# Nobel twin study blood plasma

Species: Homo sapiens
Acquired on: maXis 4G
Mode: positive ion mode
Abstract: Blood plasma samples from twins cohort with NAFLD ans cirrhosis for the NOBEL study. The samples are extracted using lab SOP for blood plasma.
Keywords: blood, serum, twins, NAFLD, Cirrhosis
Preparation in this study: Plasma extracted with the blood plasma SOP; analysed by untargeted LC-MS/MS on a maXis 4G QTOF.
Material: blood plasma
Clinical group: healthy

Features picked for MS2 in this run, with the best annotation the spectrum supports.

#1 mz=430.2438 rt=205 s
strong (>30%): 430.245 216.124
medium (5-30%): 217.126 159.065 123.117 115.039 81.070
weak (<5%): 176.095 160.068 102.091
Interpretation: Ion C21H36NO8+, likely [M+H]+ of C21H35NO8; structure open. Estimated probability 0.95.
Ranked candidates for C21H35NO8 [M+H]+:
COC(=O)CCC(=O)OCCN1C(C)(C)CC(OC(=O)CCC(=O)OC)CC1(C)C (0.53)
other (0.47)
Annotated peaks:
430.245: C21H36NO8+ precursor
216.124: C10H18NO4+
159.065: C7H11O4+
123.117: C9H15+
115.039: C5H7O3+
102.091: C5H12NO+
81.070: C6H9+

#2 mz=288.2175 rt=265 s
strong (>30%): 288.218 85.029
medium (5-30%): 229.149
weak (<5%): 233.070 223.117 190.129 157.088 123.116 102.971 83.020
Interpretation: Ion formula C15H30NO4+; adduct and structure open. Class: Fatty Acyls. Estimated probability 0.99.
Annotated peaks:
288.218: C15H30NO4+ precursor
123.116: C9H15+ loss of C6H15NO4
85.029: C4H5O2+

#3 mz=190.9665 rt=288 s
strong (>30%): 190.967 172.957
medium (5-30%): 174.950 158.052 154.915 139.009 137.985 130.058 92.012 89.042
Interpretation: Ion C7H5Cl2O2+, likely [M+H]+ of C7H4Cl2O2; structure open. Class: Benzene and substituted derivatives. Estimated probability 0.91.
Ranked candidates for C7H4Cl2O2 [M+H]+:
2,4-Dichlorobenzoic acid, O=C(O)c1ccc(Cl)cc1Cl (0.33)
2,6-dichlorobenzoic acid, O=C(O)c1c(Cl)cccc1Cl (0.16)
3,5-dichlorobenzoic acid, O=C(O)c1cc(Cl)cc(Cl)c1 (0.12)
2,5-dichlorobenzoic acid, O=C(O)c1cc(Cl)ccc1Cl (0.05)
other (0.34)
Annotated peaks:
190.967: C7H5Cl2O2+ precursor
172.957: C7H3Cl2O+ loss of H2O
